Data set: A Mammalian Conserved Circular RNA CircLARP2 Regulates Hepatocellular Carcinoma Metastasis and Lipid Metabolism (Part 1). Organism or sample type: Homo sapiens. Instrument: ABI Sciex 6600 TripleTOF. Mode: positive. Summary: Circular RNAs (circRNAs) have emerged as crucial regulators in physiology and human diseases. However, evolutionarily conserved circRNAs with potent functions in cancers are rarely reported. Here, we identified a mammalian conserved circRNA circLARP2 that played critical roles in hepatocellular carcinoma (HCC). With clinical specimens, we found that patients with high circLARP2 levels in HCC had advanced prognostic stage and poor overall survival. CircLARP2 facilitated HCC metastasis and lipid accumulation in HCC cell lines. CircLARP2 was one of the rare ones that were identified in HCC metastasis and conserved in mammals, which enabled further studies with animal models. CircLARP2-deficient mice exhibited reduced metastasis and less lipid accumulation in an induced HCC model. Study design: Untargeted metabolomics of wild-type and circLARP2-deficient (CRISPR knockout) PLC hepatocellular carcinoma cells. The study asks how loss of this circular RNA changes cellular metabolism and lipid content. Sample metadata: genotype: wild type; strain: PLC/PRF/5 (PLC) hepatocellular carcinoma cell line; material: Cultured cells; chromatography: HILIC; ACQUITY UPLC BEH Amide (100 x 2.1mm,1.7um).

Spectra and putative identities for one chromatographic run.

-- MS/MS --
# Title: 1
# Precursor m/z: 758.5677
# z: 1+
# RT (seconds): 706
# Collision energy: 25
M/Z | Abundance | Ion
86.0968 | 3 | 
184.0728 | 100 | C5H15NO4P+
Interpretation: Lipid PC 34:2 (C42H80NO8P, [M+H]+); chains and positions are not fixed. (p = 0.99)

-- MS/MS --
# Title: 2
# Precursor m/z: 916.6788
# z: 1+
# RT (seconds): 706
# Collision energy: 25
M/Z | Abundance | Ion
86.0968 | 4 | 
124.9999 | 2 | 
184.0729 | 100 | C5H15NO4P+
916.6788 | 6 | precursor
Interpretation: Likely formula C54H94NO8P ([M+H]+, ion C54H95NO8P+). Class: Glycerophospholipids. (p = 0.98)

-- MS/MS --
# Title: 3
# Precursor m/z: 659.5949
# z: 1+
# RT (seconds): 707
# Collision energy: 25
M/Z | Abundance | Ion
81.0703 | 14 | C6H9+
83.0859 | 13 | C6H11+
95.0858 | 18 | C7H11+
97.1014 | 12 | C7H13+
109.1013 | 11 | C8H13+
111.1169 | 6 | C8H15+
121.1012 | 8 | C9H13+
135.1166 | 8 | C10H15+
321.3146 | 7 | C22H41O+
659.5958 | 100 | precursor
Interpretation: Ion formula probably C43H79O4+.

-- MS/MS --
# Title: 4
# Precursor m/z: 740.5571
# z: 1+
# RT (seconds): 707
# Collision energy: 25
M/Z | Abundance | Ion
81.0702 | 16 | C6H9+
93.0702 | 20 | C7H9+
95.0858 | 17 | C7H11+
121.1011 | 17 | C9H13+
129.0545 | 16 | C6H9O3+
257.2258 | 15 | C19H29+
349.2731 | 100 | C22H37O3+
363.2885 | 90 | C23H39O3+
378.2759 | 42 | C19H41NO4P+
392.2914 | 44 | C24H40O4+•
Interpretation: Ion formula C42H79NO7P+; adduct and structure open. (p = 0.99)

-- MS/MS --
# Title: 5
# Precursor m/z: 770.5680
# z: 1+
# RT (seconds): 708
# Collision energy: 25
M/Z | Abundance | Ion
81.0702 | 4 | C6H9+
93.0701 | 4 | 
95.0858 | 6 | C7H11+
109.1013 | 4 | C8H13+
184.0730 | 30 | C5H15NO4P+
205.1946 | 4 | C15H25+
271.2422 | 4 | 
332.2943 | 4 | 
341.3045 | 50 | C21H41O3+
629.5490 | 100 | C41H73O4+
Interpretation: Ion formula C43H81NO8P+; adduct and structure open. Class: Glycerophospholipids. (p = 1.00)

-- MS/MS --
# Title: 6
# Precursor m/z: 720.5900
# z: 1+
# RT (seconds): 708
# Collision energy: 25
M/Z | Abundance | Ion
86.0968 | 3 | 
184.0728 | 100 | C5H15NO4P+
185.0764 | 2 | 
720.5885 | 5 | precursor
Interpretation: [M+H]+ of PC O-32:0, C40H82NO7P (rule-based lipid annotation). Sum composition; the individual chains are not resolved.

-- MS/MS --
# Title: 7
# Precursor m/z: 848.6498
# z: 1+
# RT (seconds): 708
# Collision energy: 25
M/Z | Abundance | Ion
86.0968 | 4 | 
184.0729 | 100 | C5H15NO4P+
707.5906 | 3 | 
848.6525 | 6 | precursor
Interpretation: Lipid: PC O-42:6 (C50H90NO7P, [M+H]+). Sum composition; the individual chains are not resolved.

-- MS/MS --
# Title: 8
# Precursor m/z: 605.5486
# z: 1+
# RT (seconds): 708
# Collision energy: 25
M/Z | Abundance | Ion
81.0703 | 12 | C6H9+
83.0859 | 11 | C6H11+
85.1015 | 6 | C6H13+
95.0858 | 16 | C7H11+
97.1014 | 12 | C7H13+
109.1013 | 11 | C8H13+
111.1169 | 7 | C8H15+
123.1167 | 6 | C9H15+
265.2519 | 8 | C18H33O+
605.5480 | 100 | precursor
Interpretation: Ion formula C39H73O4+; adduct and structure open. Class: Glycerolipids. (p = 1.00)

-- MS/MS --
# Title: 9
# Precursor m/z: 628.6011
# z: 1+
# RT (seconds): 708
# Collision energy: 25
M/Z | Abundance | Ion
81.0703 | 7 | C6H9+
95.0857 | 11 | C7H11+
252.2681 | 9 | C17H34N+
262.2523 | 69 | C18H32N+
264.2680 | 100 | C18H34N+
280.2630 | 11 | C18H34NO+
282.2786 | 17 | C18H36NO+
341.3044 | 26 | 
610.5901 | 20 | 
628.6016 | 22 | precursor
Interpretation: Cer 42:3;O2, C42H79NO3, [M+H-H2O]+; ceramide by its class-specific fragments.

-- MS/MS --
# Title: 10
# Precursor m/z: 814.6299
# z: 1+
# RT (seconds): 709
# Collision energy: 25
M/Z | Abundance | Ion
86.0968 | 3 | 
184.0729 | 100 | C5H15NO4P+
814.6301 | 5 | precursor
Interpretation: Likely formula C46H88NO8P ([M+H]+, ion C46H89NO8P+). Class: Glycerophospholipids. (p = 0.96)

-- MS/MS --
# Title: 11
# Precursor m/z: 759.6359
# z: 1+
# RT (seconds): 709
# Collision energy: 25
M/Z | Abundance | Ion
86.0968 | 3 | 
184.0728 | 100 | C5H15NO4P+
185.0765 | 7 | 
Interpretation: Lipid SM 38:1;O2 (C43H87N2O6P, [M+H]+); chains and positions are not fixed. (p = 1.00)

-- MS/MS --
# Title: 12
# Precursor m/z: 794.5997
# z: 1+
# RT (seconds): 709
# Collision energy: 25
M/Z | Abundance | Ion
86.0968 | 6 | C5H12N+
146.9815 | 4 | 
164.0079 | 4 | C2H8NNaO4P+
184.0728 | 100 | 
185.0765 | 6 | 
589.5553 | 2 | 
653.5392 | 11 | 
735.5258 | 9 | 
751.5152 | 3 | 
794.5959 | 10 | precursor
Interpretation: Ion formula C44H86NNaO7P+; adduct and structure open. Class: Glycerophospholipids. This ion alone may not settle the call. (p = 0.94)

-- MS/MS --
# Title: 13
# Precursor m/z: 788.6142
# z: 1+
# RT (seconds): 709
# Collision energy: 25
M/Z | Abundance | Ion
86.0967 | 3 | 
184.0728 | 100 | C5H15NO4P+
788.6160 | 5 | precursor
Interpretation: Likely formula C44H86NO8P ([M+H]+, ion C44H87NO8P+). Class: Glycerophospholipids. (p = 0.99)

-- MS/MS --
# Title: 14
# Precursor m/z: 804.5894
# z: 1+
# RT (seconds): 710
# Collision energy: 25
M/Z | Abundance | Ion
79.0546 | 7 | C6H7+
81.0703 | 9 | C6H9+
91.0545 | 8 | C7H7+
93.0702 | 10 | C7H9+
95.0858 | 9 | C7H11+
119.0855 | 8 | C9H11+
184.0730 | 30 | C5H15NO4P+
294.3150 | 10 | C20H40N+
392.2914 | 42 | C24H40O4+•
413.3040 | 100 | C20H46O6P+
Interpretation: Ion formula C47H83NO7P+; adduct and structure open. Class: Glycerophospholipids. (p = 0.98)

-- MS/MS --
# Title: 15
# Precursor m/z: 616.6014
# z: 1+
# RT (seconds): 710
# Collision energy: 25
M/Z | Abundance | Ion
238.2521 | 3 | 
250.2523 | 31 | C17H32N+
252.2680 | 10 | C17H34N+
264.2678 | 100 | C18H34N+
268.2627 | 5 | 
282.2784 | 17 | C18H36NO+
586.5922 | 2 | 
598.5902 | 6 | 
616.5977 | 16 | precursor
Interpretation: Ion formula C41H78NO2+; adduct and structure open. Class: Sphingolipids. (p = 0.99)

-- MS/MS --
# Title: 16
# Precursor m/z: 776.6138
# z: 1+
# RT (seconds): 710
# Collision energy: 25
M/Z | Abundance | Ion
86.0968 | 3 | 
184.0728 | 100 | C5H15NO4P+
776.6150 | 7 | precursor
Interpretation: phosphatidylcholine; PC 35:0; C43H86NO8P; [M+H]+.

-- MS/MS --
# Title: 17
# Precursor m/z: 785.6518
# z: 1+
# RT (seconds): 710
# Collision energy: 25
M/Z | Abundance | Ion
86.0968 | 3 | 
184.0728 | 100 | C5H15NO4P+
Interpretation: Likely formula C45H89N2O6P ([M+H]+, ion C45H90N2O6P+). (p = 0.92)

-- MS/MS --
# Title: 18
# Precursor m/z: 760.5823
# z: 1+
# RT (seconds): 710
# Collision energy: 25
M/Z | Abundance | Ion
86.0968 | 2 | 
184.0729 | 100 | C5H15NO4P+
Interpretation: Likely formula C42H82NO8P ([M+H]+, ion C42H83NO8P+). (p = 0.94)

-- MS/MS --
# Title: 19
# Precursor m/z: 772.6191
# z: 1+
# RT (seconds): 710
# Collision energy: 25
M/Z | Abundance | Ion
86.0968 | 3 | 
184.0729 | 100 | C5H15NO4P+
342.3081 | 2 | 
631.5555 | 8 | 
772.6241 | 6 | precursor
Interpretation: ether phosphatidylcholine; PC O-36:2; C44H86NO7P; [M+H]+.

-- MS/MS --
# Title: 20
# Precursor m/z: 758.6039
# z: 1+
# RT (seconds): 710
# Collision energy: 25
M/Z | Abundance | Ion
86.0968 | 3 | 
184.0729 | 100 | C5H15NO4P+
617.5491 | 7 | C40H73O4+
758.6022 | 6 | precursor
Interpretation: Ion formula C43H85NO7P+; adduct and structure open. (p = 1.00)

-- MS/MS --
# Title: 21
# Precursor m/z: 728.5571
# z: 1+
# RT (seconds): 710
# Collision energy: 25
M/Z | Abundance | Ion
81.0702 | 13 | C6H9+
83.0859 | 10 | C6H11+
95.0858 | 16 | C7H11+
109.1012 | 10 | C8H13+
337.2730 | 91 | C21H37O3+
339.2888 | 100 | C21H39O3+
364.2602 | 25 | C22H36O4+•
365.3044 | 71 | C23H41O3+
390.2757 | 25 | C24H38O4+•
392.2912 | 23 | C24H40O4+•
Interpretation: Ion formula C41H79NO7P+; adduct and structure open. Class: Glycerophospholipids. (p = 1.00)

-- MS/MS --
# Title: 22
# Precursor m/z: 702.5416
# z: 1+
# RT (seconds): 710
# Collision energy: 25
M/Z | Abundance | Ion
95.0857 | 4 | C7H11+
109.1013 | 4 | 
121.1012 | 4 | 
266.2839 | 4 | C18H36N+
311.2572 | 13 | 
313.2730 | 21 | C19H37O3+
339.2886 | 100 | C21H39O3+
364.2601 | 25 | C22H36O4+•
390.2755 | 5 | 
392.2918 | 4 | 
Interpretation: Ion formula C39H77NO7P+; adduct and structure open. Class: Glycerophospholipids. (p = 0.99)

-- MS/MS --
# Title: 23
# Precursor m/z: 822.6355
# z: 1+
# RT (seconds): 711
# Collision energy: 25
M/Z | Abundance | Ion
86.0967 | 4 | 
184.0728 | 100 | C5H15NO4P+
681.5798 | 14 | C38H82O7P+
822.6376 | 5 | precursor
Interpretation: Lipid PC O-40:5 (C48H88NO7P, [M+H]+); chains and positions are not fixed. (p = 0.99)

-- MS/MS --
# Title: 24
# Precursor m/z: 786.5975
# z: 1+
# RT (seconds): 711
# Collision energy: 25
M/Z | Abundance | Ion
86.0968 | 3 | 
184.0729 | 100 | C5H15NO4P+
185.0765 | 8 | 
Interpretation: Ion formula C44H85NO8P+; adduct and structure open. Class: Glycerophospholipids. (p = 1.00)

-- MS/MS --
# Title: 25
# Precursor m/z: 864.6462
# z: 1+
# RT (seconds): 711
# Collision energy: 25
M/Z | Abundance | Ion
86.0968 | 4 | C5H12N+
184.0728 | 100 | C5H15NO4P+
864.6451 | 7 | precursor
Interpretation: [M+H]+ of PC 42:5, C50H90NO8P (rule-based lipid annotation).

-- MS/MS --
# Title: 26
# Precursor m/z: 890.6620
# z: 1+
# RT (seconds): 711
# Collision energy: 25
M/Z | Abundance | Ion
86.0968 | 4 | 
184.0729 | 100 | C5H15NO4P+
890.6661 | 6 | precursor
Interpretation: Lipid PC 44:6 (C52H92NO8P, [M+H]+); chains and positions are not fixed. (p = 1.00)

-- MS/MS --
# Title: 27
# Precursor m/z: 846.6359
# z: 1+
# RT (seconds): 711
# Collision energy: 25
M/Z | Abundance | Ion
86.0968 | 4 | C5H12N+
184.0729 | 100 | C5H15NO4P+
846.6357 | 7 | precursor
Interpretation: Level 3: PC O-42:7 | C50H88NO7P | [M+H]+. Only the total of carbons and double bonds is known.

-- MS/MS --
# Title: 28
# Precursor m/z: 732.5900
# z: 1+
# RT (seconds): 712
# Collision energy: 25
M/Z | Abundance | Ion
86.0968 | 3 | 
184.0729 | 100 | C5H15NO4P+
591.5357 | 3 | 
Interpretation: Likely formula C41H82NO7P ([M+H]+, ion C41H83NO7P+). (p = 0.99)

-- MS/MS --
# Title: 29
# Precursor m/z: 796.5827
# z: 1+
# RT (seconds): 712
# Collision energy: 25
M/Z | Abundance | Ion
86.0968 | 4 | 
184.0729 | 100 | C5H15NO4P+
655.5645 | 9 | C43H75O4+
Interpretation: Ion formula C45H83NO8P+; adduct and structure open. Class: Glycerophospholipids. (p = 1.00)

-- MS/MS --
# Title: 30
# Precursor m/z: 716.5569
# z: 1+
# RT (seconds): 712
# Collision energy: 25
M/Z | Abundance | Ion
83.0860 | 3 | 
95.0858 | 3 | 
97.1015 | 3 | 
121.1011 | 3 | 
184.0728 | 10 | C5H15NO4P+
280.2987 | 5 | 
311.2578 | 3 | 
327.2878 | 3 | 
339.2886 | 100 | C21H39O3+
378.2758 | 27 | C23H38O4+•
Interpretation: Ion formula C40H79NO7P+; adduct and structure open. Class: Glycerophospholipids. (p = 1.00)

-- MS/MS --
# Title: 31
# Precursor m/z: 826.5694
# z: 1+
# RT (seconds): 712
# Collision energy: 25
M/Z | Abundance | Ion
86.0968 | 9 | C5H12N+
162.9554 | 16 | 
164.0080 | 5 | C2H8NNaO4P+
184.0729 | 100 | 
185.0765 | 11 | 
186.0773 | 4 | 
685.5527 | 4 | 
767.4969 | 15 | C44H73NaO7P+
783.5273 | 7 | 
826.5618 | 16 | 
Interpretation: Ion formula C47H82NNaO7P+; adduct and structure open. Class: Glycerophospholipids. This ion alone may not settle the call. (p = 0.96)

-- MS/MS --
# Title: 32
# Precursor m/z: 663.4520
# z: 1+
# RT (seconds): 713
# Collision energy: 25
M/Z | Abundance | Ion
81.0703 | 7 | 
93.0702 | 5 | 
95.0858 | 8 | 
121.1011 | 6 | 
307.2987 | 18 | 
439.2023 | 20 | C26H32O4P+
495.2648 | 100 | C30H40O4P+
551.3273 | 73 | C34H48O4P+
607.3900 | 44 | C38H56O4P+
663.4520 | 12 | precursor
Interpretation: Formula C42H63O4P, ion [M+H]+. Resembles Tris(2,4-di-tert-butylphenyl)phosphate (CC(C)(C)c1ccc(OP(=O)(Oc2ccc(C(C)(C)C)cc2C(C)(C)C)Oc2ccc(C(C)(C)C)cc2C(C)(C)C)c(C(C)(C)C)c1) but not peak for peak; possibly an isomer. (Organic acids and derivatives / Organic phosphoric acids and derivatives)

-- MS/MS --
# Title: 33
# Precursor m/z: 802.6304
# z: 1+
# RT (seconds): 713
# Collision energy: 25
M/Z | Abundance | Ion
86.0968 | 3 | 
184.0729 | 100 | C5H15NO4P+
802.6370 | 6 | precursor
Interpretation: Lipid PC 37:1 (C45H88NO8P, [M+H]+); chains and positions are not fixed. (p = 1.00)

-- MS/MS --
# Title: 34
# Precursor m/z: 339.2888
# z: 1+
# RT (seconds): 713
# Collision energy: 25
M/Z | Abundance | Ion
81.0703 | 8 | C6H9+
83.0859 | 10 | C6H11+
95.0858 | 12 | C7H11+
97.1014 | 10 | C7H13+
109.1013 | 7 | C8H13+
111.1169 | 4 | C8H15+
121.1012 | 8 | C9H13+
135.1167 | 8 | C10H15+
149.1323 | 4 | C11H17+
339.2889 | 100 | precursor
Interpretation: Ion formula C21H39O3+; adduct and structure open. Class: Glycerolipids. (p = 1.00)

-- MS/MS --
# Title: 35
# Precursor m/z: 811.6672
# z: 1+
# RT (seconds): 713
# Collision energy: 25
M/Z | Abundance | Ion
86.0968 | 4 | 
146.9815 | 3 | 
184.0729 | 100 | C5H15NO4P+
628.5350 | 2 | 
752.5275 | 2 | 
Interpretation: Lipid SM 42:3;O2 (C47H91N2O6P, [M+H]+); chains and positions are not fixed. (p = 0.99)

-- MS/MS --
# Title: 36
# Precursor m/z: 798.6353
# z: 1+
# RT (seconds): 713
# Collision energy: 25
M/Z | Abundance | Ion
86.0968 | 4 | C5H12N+
184.0729 | 100 | C5H15NO4P+
798.6337 | 6 | precursor
Interpretation: [M+H]+ of PC O-38:3, C46H88NO7P (rule-based lipid annotation).

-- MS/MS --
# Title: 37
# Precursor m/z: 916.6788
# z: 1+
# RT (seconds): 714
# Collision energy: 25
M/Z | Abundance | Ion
86.0969 | 4 | C5H12N+
184.0730 | 100 | C5H15NO4P+
916.6859 | 6 | precursor
Interpretation: Likely formula C54H94NO8P ([M+H]+, ion C54H95NO8P+). Class: Glycerophospholipids. (p = 0.98)

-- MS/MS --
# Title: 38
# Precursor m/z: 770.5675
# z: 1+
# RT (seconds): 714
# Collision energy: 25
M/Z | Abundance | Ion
81.0702 | 2 | 
86.0968 | 4 | C5H12N+
95.0858 | 3 | 
184.0729 | 100 | C5H15NO4P+
341.3043 | 21 | C21H41O3+
629.5486 | 42 | 
711.5228 | 3 | 
Interpretation: Ion formula C43H81NO8P+; adduct and structure open. (p = 1.00)
